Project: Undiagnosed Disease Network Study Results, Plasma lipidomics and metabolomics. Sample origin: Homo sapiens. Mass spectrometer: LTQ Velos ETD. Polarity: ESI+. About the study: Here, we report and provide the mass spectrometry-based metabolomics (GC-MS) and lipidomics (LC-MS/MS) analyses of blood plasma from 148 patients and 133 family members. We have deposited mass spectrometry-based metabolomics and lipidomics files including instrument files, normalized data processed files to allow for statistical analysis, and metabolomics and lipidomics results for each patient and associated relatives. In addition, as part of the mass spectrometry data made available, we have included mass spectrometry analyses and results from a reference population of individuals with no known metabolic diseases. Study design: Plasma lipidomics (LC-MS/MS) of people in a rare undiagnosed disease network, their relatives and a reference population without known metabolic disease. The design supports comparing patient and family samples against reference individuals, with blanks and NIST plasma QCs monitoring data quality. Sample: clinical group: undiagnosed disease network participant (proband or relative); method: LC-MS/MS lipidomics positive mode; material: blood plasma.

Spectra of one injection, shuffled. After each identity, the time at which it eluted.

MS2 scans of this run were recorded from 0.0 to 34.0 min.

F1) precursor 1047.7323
104.1068=55 [C5H14NO+]  105.1101=2  124.9998=3
184.0733=100 [C5H15NO4P+]  185.0769=3  258.1100=3
341.3052=3  506.3610=19  507.3640=3
524.3710=94  525.3748=18  538.3876=1
F2) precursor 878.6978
184.0729=100 [C5H15NO4P+]  185.1417=2  590.6130=5
605.5861=2  695.6561=6  796.6088=2
810.8051=3  818.5348=2  819.6679=12
860.7825=2  861.7012=1
F3) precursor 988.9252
603.5209=57 [C38H69NO4+•]  605.5679=2  631.6451=3
661.6131=3  687.7054=2  689.6293=100 [C44H83NO4+•]
691.5928=2  717.7517=1  971.9025=11 [C63H119O6+ loss of NH3]
F4) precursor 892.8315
521.4993=1  549.4278=2  563.5132=5
565.5976=5  577.5061=20 [C36H67NO4+•]  579.4982=9 [C36H67O5+]
589.5864=3  591.5340=100 [C38H71O4+]  593.5185=97
605.5501=88 [C39H73O4+]  607.5573=7  609.6196=1
611.6153=8  619.5589=36  621.6443=7
633.6065=5  635.5937=1  647.6061=2
649.6310=2  875.1142=1  875.7946=12
892.8235=28 [C56H110NO6+ (precursor)]
F5) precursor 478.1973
148.0758=1  164.0710=1  164.9206=2
193.0971=1  269.1287=5 [C16H17N2O2+]  271.1077=5 [C15H15N2O3+]
285.1234=3  287.1381=2  297.1234=32 [C17H17N2O3+ loss of C9H11NO3]
313.1171=1  357.1467=2  358.1504=1
359.1632=1  372.1707=1  387.1578=4 [C25H23O4+ loss of CH5N3O2]
390.1804=5 [C23H24N3O3+ loss of C3H4O3]  404.1606=3  405.1677=1
414.1808=1  418.1758=3  432.1923=5 [C25H26N3O4+ loss of CH2O2]
450.2027=100 [C25H28N3O5+ loss of CO]  460.1868=92 [C26H26N3O5+ loss of H2O]  463.1733=3
478.1969=69 [C26H28N3O6+ (precursor)]
F6) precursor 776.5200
124.9997=3  146.9818=38 [C2H5NaO4P+]  184.0733=100
185.0770=17  186.0778=5  203.1790=1
211.2054=1  285.2424=7 [C17H33O3+]  413.2068=2
489.2373=4  571.4720=16 [C37H63O4+]  593.4540=92
717.4462=16 [C39H67NaO8P+ loss of C3H9N]  776.5129=4 [C42H76NNaO8P+ (precursor)]
F7) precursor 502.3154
91.0537=1  107.0852=2  111.0437=1
119.0854=100 [C9H11+]  129.0545=4  133.0648=2
135.0804=27 [C9H11O+]  147.0647=2  264.2684=7 [C18H34N+]
280.2650=1  281.1382=5 [C15H21O5+]  415.2115=3
F8) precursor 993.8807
95.0853=1 [C7H11+]  109.1009=1 [C8H13+]  135.1165=1
265.2526=2 [C18H33O+]  603.5344=7 [C39H71O4+]  604.5371=1
625.5157=11 [C39H70NaO4+]  626.5193=1  689.6432=13
690.6482=1  709.6058=1  711.6259=14
712.6301=1  993.8799=100 [C63H118NaO6+ (precursor)]
F9) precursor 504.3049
120.9661=3  145.9979=2 [C2H6NNaO3P+]  164.0083=2 [C2H8NNaO4P+]
195.0029=2 [C3H9NaO6P+]  341.3050=10 [C21H41O3+ loss of C2H7NNaO4P]  381.2978=2 [C21H42NaO4+ loss of C2H6NO3P]
443.2534=13 [C21H41NaO6P+ loss of C2H7NO]  461.2636=100 [C21H43NaO7P+ loss of C2H5N]  504.3041=5 [C23H48NNaO7P+ (precursor)]
F10) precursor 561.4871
95.0852=4 [C7H11+]  97.1009=2 [C7H13+]  109.1011=3 [C8H13+]
123.1168=2 [C9H15+]  151.1482=2 [C11H19+]  209.1537=2 [C13H21O2+]
279.2318=4 [C18H31O2+]  293.2473=7 [C19H33O2+]  307.2629=9 [C20H35O2+]
319.2628=2 [C21H35O2+]  321.2785=7 [C21H37O2+]  335.2945=3 [C22H39O2+]
391.3571=4 [C26H47O2+ loss of C10H18O2]  405.3725=8 [C27H49O2+ loss of C9H16O2]  413.3409=2
417.3707=3  419.3877=8 [C28H51O2+ loss of C8H14O2]  421.3314=2 [C26H45O4+ loss of C10H20]
431.3856=3  433.4043=4 [C29H53O2+ loss of C7H12O2]  435.3469=3 [C27H47O4+ loss of C9H18]
449.3618=8 [C28H49O4+ loss of C8H16]  463.3772=4 [C29H51O4+ loss of C7H14]  477.3930=3 [C30H53O4+ loss of C6H12]
525.4664=5 [C36H61O2+ loss of 2 H2O]  542.4644=2  543.4762=16 [C36H63O3+ loss of H2O]
561.4872=100 [C36H65O4+ (precursor)]
F11) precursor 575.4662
93.0695=12 [C7H9+]  95.0852=49 [C7H11+]  107.0854=10 [C8H11+]
109.1009=26 [C8H13+]  121.1010=21 [C9H13+]  123.1167=35 [C9H15+]
135.1168=15 [C10H15+]  137.1324=24 [C10H17+]  139.1117=83 [C9H15O+]
147.1167=55 [C11H15+]  149.1324=12 [C11H17+]  151.1483=11 [C11H19+]
159.1169=9 [C12H15+]  165.1273=36 [C11H17O+]  173.1321=15 [C13H17+]
177.1272=9 [C12H17O+]  195.1377=15 [C12H19O2+]  209.1535=18 [C13H21O2+]
223.1696=9 [C14H23O2+]  243.2107=9 [C18H27+]  261.2214=13 [C18H29O+]
279.2318=100 [C18H31O2+]  401.3406=18 [C27H45O2+ loss of C9H18O3]  461.3626=22 [C29H49O4+ loss of C7H14O]
463.3405=12 [C28H47O5+ loss of C8H16]  539.4454=17 [C36H59O3+ loss of 2 H2O]  557.4565=40 [C36H61O4+ loss of H2O]
575.4687=56 [C36H63O5+ (precursor)]
F12) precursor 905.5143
91.0537=1  95.0853=1  131.0857=1
203.0527=3  265.0081=4 [C6H11NaO8P+]  283.0187=100 [C6H13NaO9P+]
286.9899=2  415.2227=2  487.2234=1
623.5029=18 [C41H67O4+]  645.4844=21  649.2724=1
663.4944=3  905.5125=2 [C47H79NaO13P+ (precursor)]
F13) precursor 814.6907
184.0141=3  261.1941=2  317.3222=1
476.3900=6  515.4202=3  517.4221=28
519.4564=30  521.4273=2  597.4971=37
599.5073=9  779.6478=8  797.6908=100 [C51H91NO5+•]
814.6893=2 [C51H92NO6+ (precursor)]
F14) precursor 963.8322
95.0852=1 [C7H11+]  97.1011=1 [C7H13+]  109.1010=1 [C8H13+]
121.1009=1 [C9H13+]  123.1166=1 [C9H15+]  135.1166=1 [C10H15+]
263.2367=1 [C18H31O+]  265.2522=1 [C18H33O+]  303.2296=1 [C18H32NaO2+]
601.5185=8 [C39H69O4+]  602.5225=1  623.5006=12 [C39H68NaO4+]
624.5101=1  659.5970=8 [C43H79O4+]  660.5961=1
661.6125=8 [C43H81O4+]  662.6167=1  681.5782=9 [C43H78NaO4+]
682.5827=1  683.5947=7  963.8328=100 [C61H112NaO6+ (precursor)]
F15) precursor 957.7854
95.0853=1 [C7H11+]  109.1010=1 [C8H13+]  121.1012=1 [C9H13+]
135.1168=1 [C10H15+]  265.2525=1 [C18H33O+]  339.2894=1 [C21H39O3+]
355.2603=1 [C22H36NaO2+]  381.2770=1 [C24H38NaO2+]  577.5189=3 [C37H69O4+]
599.5011=3  603.5347=3 [C39H71O4+]  605.5497=2 [C39H73O4+]
625.5172=4  627.5333=2  629.5526=1
631.5670=1 [C41H75O4+]  647.5015=2  649.5159=1 [C41H70NaO4+]
651.5340=4  653.5506=6 [C43H73O4+]  655.5667=1 [C43H75O4+]
673.5164=5 [C43H70NaO4+]  675.5322=11  676.5361=1
677.5483=2  679.5644=2  701.5482=5 [C45H74NaO4+]
957.7873=100 [C61H106NaO6+ (precursor)]

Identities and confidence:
F1 (1047.7323): The ion is C52H109N2O14P2+. Likely class: Glycerophospholipids. RT 551 s.
F2 (878.6978): ether phosphatidylcholine; PC O-44:5; C52H96NO7P; [M+H]+. RT 1418 s.
F3 (988.9252): The ion is C63H122NO6+. Likely class: Glycerolipids. (p = 1.00). RT 1845 s.
F4 (892.8315): The ion is C56H110NO6+. Likely class: Glycerolipids. (p = 0.98). RT 1736 s.
F5 (478.1973): The ion is C26H28N3O6+. Likely class: Tetrapyrroles and derivatives. RT 139 s.
Possible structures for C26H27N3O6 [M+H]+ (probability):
  C=CC1=C(C)C(=O)N=C1C=c1[nH]c(=Cc2[nH]c(C=O)c(C)c2CCC(=O)O)c(CCC(=O)O)c1C (in silico), p=6%
  C=CC1=C(C)C(C=c2[nH]c(=Cc3[nH]c(C=O)c(C)c3CCC(=O)O)c(CCC(=O)O)c2C)=NC1=O (in silico), p=6%
  none of these, p=88%
F6 (776.5200): The ion is C42H76NNaO8P+. Likely class: Glycerophospholipids. (p = 0.93). RT 1000 s.
F7 (502.3154): Level 4: C29H44NO6+. RT 249 s.
F8 (993.8807): Tentative composition C63H118NaO6+. RT 1846 s.
F9 (504.3049): LPE 18:0, C23H48NO7P, [M+Na]+ (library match). Class: lysophosphatidylethanolamine. RT 568 s.
F10 (561.4871): The ion is C36H65O4+. Likely class: Fatty Acyls. RT 753 s.
F11 (575.4662): Tentative composition C36H63O5+. RT 390 s.
F12 (905.5143): Lipid PI 38:6 (C47H79O13P, [M+Na]+); chains and positions are not fixed. (p = 0.98). RT 885 s.
F13 (814.6907): The ion is C51H92NO6+. Likely class: Glycerolipids. RT 1541 s.
F14 (963.8322): Tentative composition C61H112NaO6+. RT 1759 s.
F15 (957.7854): Likely formula C61H106O6 ([M+Na]+, ion C61H106NaO6+). Likely class: Glycerolipids. RT 1679 s.
